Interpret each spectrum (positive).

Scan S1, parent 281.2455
mz 81.069 intens 51 <C6H9+>
mz 83.085 intens 62 <C6H11+>
mz 93.070 intens 21 <C7H9+>
mz 95.084 intens 43
mz 97.065 intens 20 <C6H9O+>
mz 97.101 intens 67 <C7H13+>
mz 107.086 intens 24 <C8H11+>
mz 109.102 intens 20 <C8H13+>
mz 111.116 intens 41 <C8H15+>
mz 119.085 intens 23 <C9H11+>
mz 121.102 intens 16 <C9H13+>
mz 123.116 intens 32 <C9H15+>
mz 125.130 intens 36
mz 133.100 intens 31 <C10H13+>
mz 135.116 intens 30 <C10H15+>
mz 137.129 intens 17
mz 147.115 intens 41
mz 149.132 intens 28 <C11H17+>
mz 151.110 intens 17
mz 161.132 intens 26
mz 163.144 intens 25
mz 165.127 intens 17 <C11H17O+>
mz 166.130 intens 20
mz 167.143 intens 15 <C11H19O+>
mz 169.124 intens 14
mz 175.147 intens 22
mz 179.142 intens 18 <C12H19O+>
mz 193.158 intens 30 <C13H21O+>
mz 197.155 intens 17 <C12H21O2+>
mz 211.171 intens 16
mz 221.224 intens 15
mz 245.227 intens 66 <C18H29+>
mz 246.232 intens 25
mz 263.235 intens 100 <C18H31O+>
mz 264.242 intens 26
mz 281.248 intens 38 <precursor>
Identity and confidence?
Ion formula C18H33O2+; adduct and structure open. (p = 1.00). Observed at 6.0 min.

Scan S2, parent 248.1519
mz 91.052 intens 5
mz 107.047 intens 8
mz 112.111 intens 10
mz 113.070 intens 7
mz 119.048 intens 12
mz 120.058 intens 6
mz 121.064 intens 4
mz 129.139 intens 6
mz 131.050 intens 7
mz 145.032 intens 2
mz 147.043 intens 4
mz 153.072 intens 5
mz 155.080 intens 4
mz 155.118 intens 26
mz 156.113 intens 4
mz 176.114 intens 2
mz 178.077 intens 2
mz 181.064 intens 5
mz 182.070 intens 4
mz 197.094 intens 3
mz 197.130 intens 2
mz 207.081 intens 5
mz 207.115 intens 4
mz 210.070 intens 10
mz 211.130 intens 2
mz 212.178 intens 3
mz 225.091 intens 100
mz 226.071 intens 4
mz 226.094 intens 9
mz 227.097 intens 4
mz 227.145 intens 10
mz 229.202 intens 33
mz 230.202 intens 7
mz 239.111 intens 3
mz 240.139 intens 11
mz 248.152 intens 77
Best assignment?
Unknown. Observed at 2.3 min.

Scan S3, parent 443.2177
mz 111.083 intens 2
mz 116.986 intens 2
mz 117.033 intens 3
mz 118.033 intens 3
mz 124.077 intens 3
mz 130.066 intens 3
mz 137.062 intens 5
mz 139.115 intens 3
mz 145.028 intens 21 <C9H5O2+>
mz 146.031 intens 6
mz 149.058 intens 7
mz 150.063 intens 3
mz 159.027 intens 3
mz 163.076 intens 2
mz 169.956 intens 3
mz 177.054 intens 100 <C10H9O3+>
mz 178.058 intens 13
mz 184.067 intens 3
mz 214.058 intens 4
mz 226.084 intens 3
mz 250.142 intens 8
mz 267.106 intens 3
mz 267.168 intens 35
mz 268.178 intens 4
mz 281.145 intens 4
mz 293.157 intens 6
mz 307.935 intens 2
mz 339.958 intens 3
mz 351.184 intens 3
mz 359.256 intens 3
mz 405.730 intens 3
mz 406.056 intens 4
mz 428.153 intens 4
mz 429.396 intens 3
mz 435.755 intens 5
mz 443.216 intens 19 <precursor>
What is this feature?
Ion formula C24H31N2O6+; adduct and structure open. (p = 0.95). Observed at 3.3 min.

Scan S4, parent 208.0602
mz 116.050 intens 2
mz 134.058 intens 2
mz 144.043 intens 4
mz 148.037 intens 2
mz 162.055 intens 100 <C9H8NO2+>
mz 163.058 intens 6
mz 190.049 intens 29 <C10H8NO3+>
mz 208.060 intens 22 <precursor>
Best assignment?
Ion formula C10H10NO4+; adduct and structure open. (p = 1.00). Observed at 1.5 min.

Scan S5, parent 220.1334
mz 84.080 intens 100 <C5H10N+>
mz 85.083 intens 5
mz 86.095 intens 3
mz 110.098 intens 3
mz 129.100 intens 3
mz 159.068 intens 2
mz 173.089 intens 4
mz 174.958 intens 4
mz 179.014 intens 4
mz 179.108 intens 2
mz 179.919 intens 4
mz 186.056 intens 5
mz 190.039 intens 2
mz 192.991 intens 3
mz 194.941 intens 3
mz 196.016 intens 3
mz 196.800 intens 5
mz 197.127 intens 3
mz 204.138 intens 2
mz 215.022 intens 3
mz 215.086 intens 3
mz 215.933 intens 4
mz 220.132 intens 52 <precursor>
Which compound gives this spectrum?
Ion C13H18NO2+, likely [M+H]+ of C13H17NO2; structure open. (p = 0.91). Observed at 1.8 min.

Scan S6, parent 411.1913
mz 84.081 intens 6 <C5H10N+>
mz 86.097 intens 5 <C5H12N+>
mz 131.083 intens 3
mz 137.069 intens 3
mz 139.118 intens 3
mz 145.027 intens 17
mz 147.043 intens 37 <C9H7O2+>
mz 149.066 intens 4
mz 151.009 intens 3
mz 176.975 intens 3
mz 177.054 intens 100 <C10H9O3+>
mz 178.059 intens 15
mz 181.001 intens 3
mz 188.880 intens 4
mz 235.088 intens 6 <C15H11N2O+>
mz 235.144 intens 55 <C13H19N2O2+>
mz 236.142 intens 8 <C17H18N+>
mz 243.032 intens 4
mz 248.140 intens 3
mz 262.139 intens 3
mz 263.858 intens 3
mz 265.156 intens 26 <C14H21N2O3+>
mz 266.140 intens 5 <C14H20NO4+>
mz 291.134 intens 5 <C15H19N2O4+>
mz 323.248 intens 3
mz 332.194 intens 5
mz 338.081 intens 3
mz 338.698 intens 3
mz 340.126 intens 4
mz 343.063 intens 3
mz 354.073 intens 4
mz 377.100 intens 5
mz 392.978 intens 4
mz 399.483 intens 3
mz 409.207 intens 3
mz 411.191 intens 45 <precursor>
Annotation?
Ion C23H27N2O5+, likely [M+H]+ of C23H26N2O5; structure open. (p = 0.96). Observed at 3.4 min.
Possible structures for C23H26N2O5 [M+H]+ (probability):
  COc1cc(C=CC(=O)NCCCCNC(=O)C=Cc2ccc(O)cc2)ccc1O: 0.38
  Coumaroyl feruloylputrescine, COc1cc(C=CC(=O)N(CCCCN)C(=O)C=Cc2ccc(O)cc2)ccc1O: 0.05
  something else: 0.57

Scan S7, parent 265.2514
mz 79.053 intens 4 <C6H7+>
mz 81.069 intens 11 <C6H9+>
mz 83.084 intens 13 <C6H11+>
mz 85.064 intens 3 <C5H9O+>
mz 85.099 intens 2
mz 87.079 intens 1
mz 93.069 intens 7 <C7H9+>
mz 95.085 intens 10 <C7H11+>
mz 96.069 intens 1
mz 97.100 intens 11
mz 107.084 intens 4
mz 108.088 intens 1
mz 109.101 intens 8 <C8H13+>
mz 111.081 intens 5 <C7H11O+>
mz 111.115 intens 8
mz 121.101 intens 9 <C9H13+>
mz 123.117 intens 7 <C9H15+>
mz 124.121 intens 1
mz 125.133 intens 2 <C9H17+>
mz 135.117 intens 14 <C10H15+>
mz 137.132 intens 4 <C10H17+>
mz 139.107 intens 2
mz 141.125 intens 1
mz 149.130 intens 8
mz 151.147 intens 4
mz 153.162 intens 2
mz 163.150 intens 5
mz 165.160 intens 4
mz 167.142 intens 2
mz 177.162 intens 3
mz 179.180 intens 1
mz 191.180 intens 3 <C14H23+>
mz 205.194 intens 1
mz 247.241 intens 47 <C18H31+>
mz 248.245 intens 11
mz 265.251 intens 100 <precursor>
What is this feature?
Ion formula C18H33O+; adduct and structure open. (p = 1.00). Observed at 6.3 min.

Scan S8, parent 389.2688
mz 145.100 intens 14 <C11H13+>
mz 148.143 intens 6
mz 155.087 intens 11 <C12H11+>
mz 159.116 intens 11 <C12H15+>
mz 169.102 intens 8 <C13H13+>
mz 171.116 intens 10 <C13H15+>
mz 181.115 intens 6
mz 183.118 intens 12 <C14H15+>
mz 185.131 intens 7
mz 190.133 intens 7
mz 194.094 intens 6
mz 197.132 intens 11 <C15H17+>
mz 198.139 intens 7
mz 199.154 intens 10
mz 203.851 intens 6
mz 210.139 intens 8
mz 211.145 intens 7
mz 224.157 intens 8
mz 229.158 intens 11 <C16H21O+>
mz 252.188 intens 7
mz 261.149 intens 8 <C16H21O3+>
mz 273.095 intens 6
mz 325.747 intens 6
mz 330.016 intens 6
mz 335.235 intens 20 <C24H31O+>
mz 336.231 intens 7
mz 343.142 intens 9
mz 350.099 intens 6
mz 351.082 intens 8
mz 353.247 intens 100 <C24H33O2+>
mz 354.253 intens 28
mz 369.203 intens 7
mz 371.196 intens 7
mz 371.257 intens 97 <C24H35O3+>
mz 372.259 intens 13
mz 387.243 intens 20
Which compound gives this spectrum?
Ion formula C24H37O4+; adduct and structure open. (p = 1.00). Observed at 3.6 min.

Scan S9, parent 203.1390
mz 84.080 intens 7 <C5H10N+>
mz 86.097 intens 48 <C5H12N+>
mz 123.941 intens 5
mz 130.063 intens 12
mz 131.045 intens 5 <C4H7N2O3+>
mz 132.102 intens 100 <C6H14NO2+>
mz 137.947 intens 7
mz 141.007 intens 7
mz 145.074 intens 11
mz 156.137 intens 8
mz 157.088 intens 8
mz 157.132 intens 8
mz 158.113 intens 5
mz 160.105 intens 10
mz 160.964 intens 6
mz 161.012 intens 6
mz 164.031 intens 12
mz 167.102 intens 6
mz 170.095 intens 6
mz 170.999 intens 11
mz 178.986 intens 8
mz 181.087 intens 8
mz 182.105 intens 11
mz 183.008 intens 5
mz 192.910 intens 5
mz 203.141 intens 56 <precursor>
Annotation?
Ion C9H19N2O3+, likely [M+H]+ of C9H18N2O3; structure open. (p = 0.96). Observed at 0.6 min.
Possible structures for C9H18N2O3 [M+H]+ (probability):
  Ala-Leu, CC(C)CC(NC(=O)C(C)N)C(=O)O: 0.35
  Ala-Ile, CCC(C)C(NC(=O)C(C)N)C(=O)O: 0.30
  something else: 0.35

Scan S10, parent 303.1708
mz 86.099 intens 2
mz 109.100 intens 3
mz 120.081 intens 9 <C8H10N+>
mz 124.077 intens 17 <C7H10NO+>
mz 125.080 intens 5
mz 129.996 intens 2
mz 147.078 intens 2
mz 179.014 intens 2
mz 179.096 intens 2
mz 180.102 intens 100 <C10H14NO2+>
mz 181.103 intens 10
mz 192.087 intens 3
mz 199.065 intens 3
mz 204.882 intens 3
mz 211.064 intens 3
mz 213.149 intens 3
mz 215.091 intens 3
mz 221.103 intens 2
mz 227.118 intens 2
mz 230.086 intens 3
mz 237.025 intens 3
mz 238.030 intens 4
mz 241.996 intens 3
mz 247.033 intens 3
mz 256.100 intens 5
mz 257.143 intens 3
mz 259.145 intens 3
mz 263.083 intens 3
mz 267.125 intens 6
mz 270.045 intens 2
mz 274.031 intens 3
mz 285.153 intens 6
mz 293.089 intens 2
mz 297.114 intens 3
mz 297.156 intens 3
mz 301.104 intens 4
What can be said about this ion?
Ion C17H23N2O3+, likely [M+H]+ of C17H22N2O3; structure open. (p = 0.92). Observed at 3.3 min.

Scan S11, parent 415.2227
mz 86.059 intens 1
mz 86.097 intens 2 <C5H12N+>
mz 107.049 intens 3 <C7H7O+>
mz 120.085 intens 1
mz 122.034 intens 3
mz 137.060 intens 32 <C8H9O2+>
mz 138.063 intens 4
mz 151.077 intens 2
mz 178.088 intens 3 <C10H12NO2+>
mz 179.005 intens 1
mz 180.099 intens 7
mz 184.066 intens 1
mz 195.146 intens 1
mz 196.003 intens 1
mz 219.150 intens 2 <C13H19N2O+>
mz 220.134 intens 43 <C13H18NO2+>
mz 221.140 intens 5
mz 232.132 intens 1
mz 237.159 intens 29 <C13H21N2O2+>
mz 238.163 intens 3
mz 249.161 intens 3 <C14H21N2O2+>
mz 250.143 intens 34 <C14H20NO3+>
mz 267.169 intens 26 <C14H23N2O3+>
mz 268.174 intens 3
mz 271.042 intens 2
mz 293.142 intens 1
mz 294.118 intens 1
mz 303.175 intens 3 <C22H23O+>
mz 308.177 intens 1
mz 355.153 intens 1
mz 371.234 intens 1
mz 391.894 intens 1
mz 395.151 intens 1
mz 398.208 intens 3
mz 413.718 intens 1
mz 415.223 intens 100 <precursor>
Identity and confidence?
Ion C23H31N2O5+, likely [M+H]+ of C23H30N2O5; structure open. Class: Phenols. (p = 0.96). Observed at 3.1 min.
Possible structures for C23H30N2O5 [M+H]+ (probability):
  COc1cc(CCC(=O)NCCCCNC(=O)CCc2ccc(O)cc2)ccc1O (in silico): 0.20
  something else: 0.80

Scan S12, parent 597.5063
mz 83.085 intens 11 <C6H11+>
mz 95.086 intens 7 <C7H11+>
mz 97.100 intens 21 <C7H13+>
mz 109.102 intens 7 <C8H13+>
mz 111.115 intens 13
mz 112.116 intens 7
mz 123.114 intens 4
mz 125.132 intens 15 <C9H17+>
mz 127.075 intens 5 <C7H11O2+>
mz 133.101 intens 6 <C10H13+>
mz 151.108 intens 9
mz 153.163 intens 7 <C11H21+>
mz 157.122 intens 7 <C9H17O2+>
mz 161.134 intens 8 <C12H17+>
mz 163.142 intens 4
mz 165.126 intens 7 <C11H17O+>
mz 165.157 intens 10
mz 169.120 intens 5
mz 171.134 intens 7
mz 179.146 intens 5
mz 179.174 intens 8
mz 183.139 intens 5 <C11H19O2+>
mz 185.158 intens 7
mz 199.163 intens 6
mz 211.166 intens 5
mz 212.171 intens 6
mz 225.185 intens 5 <C14H25O2+>
mz 245.226 intens 33 <C18H29+>
mz 246.231 intens 6
mz 263.236 intens 84 <C18H31O+>
mz 264.241 intens 13
mz 281.247 intens 100 <C18H33O2+>
mz 282.255 intens 13
mz 341.305 intens 11 <C21H41O3+>
mz 395.745 intens 5
mz 595.279 intens 10
Best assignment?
Ion formula C36H69O6+; adduct and structure open. (p = 0.99). Observed at 6.0 min.

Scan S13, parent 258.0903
mz 85.076 intens 7 <C4H9N2+>
mz 92.050 intens 10 <C6H6N+>
mz 93.053 intens 4
mz 103.086 intens 18 <C4H11N2O+>
mz 108.044 intens 11 <C6H6NO+>
mz 109.975 intens 2
mz 132.102 intens 2
mz 136.069 intens 2
mz 145.012 intens 2
mz 156.011 intens 76 <C6H6NO2S+>
mz 157.015 intens 11
mz 214.064 intens 8 <C8H12N3O2S+>
mz 218.067 intens 2
mz 242.148 intens 8
mz 243.135 intens 3
mz 258.090 intens 100 <precursor>
Annotation?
Ion C10H16N3O3S+, likely [M+H]+ of C10H15N3O3S; structure open. (p = 0.95). Observed at 0.6 min.

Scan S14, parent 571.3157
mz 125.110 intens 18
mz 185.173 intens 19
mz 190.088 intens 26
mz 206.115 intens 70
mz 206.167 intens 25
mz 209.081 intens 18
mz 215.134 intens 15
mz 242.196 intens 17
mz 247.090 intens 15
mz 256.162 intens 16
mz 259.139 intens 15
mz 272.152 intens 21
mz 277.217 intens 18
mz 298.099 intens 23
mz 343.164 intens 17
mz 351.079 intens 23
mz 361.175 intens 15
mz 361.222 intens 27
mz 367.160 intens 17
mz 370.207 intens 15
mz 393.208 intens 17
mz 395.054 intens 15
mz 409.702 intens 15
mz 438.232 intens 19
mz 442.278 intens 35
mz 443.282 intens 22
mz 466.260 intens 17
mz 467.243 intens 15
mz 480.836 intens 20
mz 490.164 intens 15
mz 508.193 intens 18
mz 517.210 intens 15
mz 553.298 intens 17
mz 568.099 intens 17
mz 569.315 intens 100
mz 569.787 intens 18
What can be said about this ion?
Unassigned. Observed at 2.8 min.

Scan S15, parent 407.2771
mz 119.086 intens 3 <C9H11+>
mz 143.085 intens 3 <C11H11+>
mz 145.099 intens 5
mz 147.116 intens 3 <C11H15+>
mz 157.101 intens 4 <C12H13+>
mz 159.115 intens 4
mz 171.115 intens 5
mz 185.130 intens 4
mz 191.107 intens 4 <C12H15O2+>
mz 197.131 intens 6 <C15H17+>
mz 198.140 intens 2
mz 199.144 intens 6
mz 209.118 intens 3 <C12H17O3+>
mz 213.162 intens 11 <C16H21+>
mz 225.164 intens 2
mz 231.172 intens 6
mz 239.176 intens 3
mz 243.138 intens 17
mz 244.140 intens 3
mz 245.152 intens 5 <C16H21O2+>
mz 271.168 intens 4
mz 285.184 intens 3
mz 295.203 intens 3
mz 307.241 intens 18 <C23H31+>
mz 308.244 intens 4
mz 325.252 intens 5 <C23H33O+>
mz 335.234 intens 16
mz 336.241 intens 3
mz 353.247 intens 100 <C24H33O2+>
mz 354.249 intens 23
mz 371.257 intens 40 <C24H35O3+>
mz 372.258 intens 11
mz 373.261 intens 3
mz 389.266 intens 54
mz 390.271 intens 16
mz 407.278 intens 17 <precursor>
Best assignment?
Tentative: 3-alpha-7-beta-12-keto (C24H38O5, [M+H]+), CC(CCC(=O)O)C1CCC2C3C(O)CC4CC(O)CCC4(C)C3CC(=O)C12C, or a close isomer. Observed at 4.3 min.

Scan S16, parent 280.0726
mz 86.095 intens 8 <C5H12N+>
mz 95.084 intens 6
mz 104.050 intens 18 <C7H6N+>
mz 105.068 intens 8
mz 116.047 intens 6 <C6H7NNa+>
mz 116.072 intens 30
mz 117.075 intens 7
mz 128.070 intens 17 <C6H10NO2+>
mz 130.049 intens 9 <C5H8NO3+>
mz 130.066 intens 11 <C9H8N+>
mz 132.080 intens 6
mz 133.029 intens 37 <C8H5O2+>
mz 135.047 intens 8 <C5H11O2S+>
mz 136.075 intens 41 <C8H10NO+>
mz 137.081 intens 28
mz 148.061 intens 10
mz 149.028 intens 7
mz 150.057 intens 66
mz 153.083 intens 8
mz 160.009 intens 7
mz 165.125 intens 7
mz 168.066 intens 7 <C8H10NO3+>
mz 175.066 intens 7
mz 182.079 intens 14 <C7H13NNaO3+>
mz 195.155 intens 7
mz 205.068 intens 7
mz 212.994 intens 6
mz 216.067 intens 8
mz 217.002 intens 9
mz 218.112 intens 6
mz 218.966 intens 6
mz 224.048 intens 8
mz 231.098 intens 7
mz 235.099 intens 7
mz 236.046 intens 69 <C8H11N3NaO2S+>
mz 280.072 intens 100 <precursor>
Identity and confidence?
Ion C10H15N3NaO3S+, likely [M+Na]+ of C10H15N3O3S; structure open. Another ion of the same compound would help confirm this. (p = 0.92). Observed at 0.6 min.

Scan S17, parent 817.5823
mz 199.148 intens 2
mz 209.133 intens 3
mz 213.162 intens 5
mz 241.196 intens 2
mz 245.152 intens 5 <C16H21O2+>
mz 247.164 intens 3
mz 337.255 intens 5 <C24H33O+>
mz 355.263 intens 100 <C24H35O2+>
mz 356.265 intens 22
mz 357.268 intens 4
mz 373.221 intens 3
mz 373.274 intens 57 <C24H37O3+>
mz 374.278 intens 16
mz 375.278 intens 2
mz 391.287 intens 11 <C24H39O4+>
mz 392.291 intens 3
mz 781.553 intens 2
mz 799.558 intens 4
mz 800.580 intens 4
mz 817.575 intens 4 <precursor>
Identity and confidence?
Ion formula C48H81O10+; adduct and structure open. (p = 1.00). Observed at 3.9 min.
Possible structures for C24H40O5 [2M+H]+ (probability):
  cholic acid, CC(CCC(=O)O)C1CCC2C3C(O)CC4CC(O)CCC4(C)C3CC(O)C12C: 0.30
  something else: 0.70

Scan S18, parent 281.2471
mz 81.070 intens 24 <C6H9+>
mz 83.086 intens 23 <C6H11+>
mz 95.083 intens 30
mz 95.102 intens 6
mz 97.101 intens 21 <C7H13+>
mz 105.063 intens 6
mz 107.085 intens 9 <C8H11+>
mz 109.100 intens 18
mz 111.116 intens 21 <C8H15+>
mz 123.116 intens 25 <C9H15+>
mz 125.130 intens 9
mz 126.132 intens 12
mz 133.101 intens 10 <C10H13+>
mz 135.116 intens 9 <C10H15+>
mz 137.133 intens 13 <C10H17+>
mz 140.117 intens 7
mz 141.127 intens 100 <C9H17O+>
mz 149.129 intens 9
mz 151.110 intens 10
mz 155.141 intens 16
mz 161.130 intens 9
mz 162.138 intens 6
mz 165.123 intens 7
mz 165.163 intens 6 <C12H21+>
mz 169.113 intens 7
mz 177.148 intens 6
mz 179.176 intens 9
mz 185.154 intens 6 <C11H21O2+>
mz 195.169 intens 8
mz 213.183 intens 6
mz 235.241 intens 13 <C17H31+>
mz 245.222 intens 37
mz 253.251 intens 24
mz 254.255 intens 6
mz 260.145 intens 6
mz 263.239 intens 15 <C18H31O+>
Best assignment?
Ion formula C18H33O2+; adduct and structure open. (p = 1.00). Observed at 6.5 min.

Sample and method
Species: Homo sapiens
Acquired on: impact
Study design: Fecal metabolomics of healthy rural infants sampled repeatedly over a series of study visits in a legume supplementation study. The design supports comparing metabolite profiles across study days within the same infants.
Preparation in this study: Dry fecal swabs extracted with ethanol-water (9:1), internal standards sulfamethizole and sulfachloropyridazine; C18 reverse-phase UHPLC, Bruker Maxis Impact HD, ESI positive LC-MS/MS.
Material: feces
Clinical group: healthy
Time: day 6
Extract: ethanol-water (9:1)
Method: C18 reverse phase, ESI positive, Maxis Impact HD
Title: Malawi Legume Study
MassIVE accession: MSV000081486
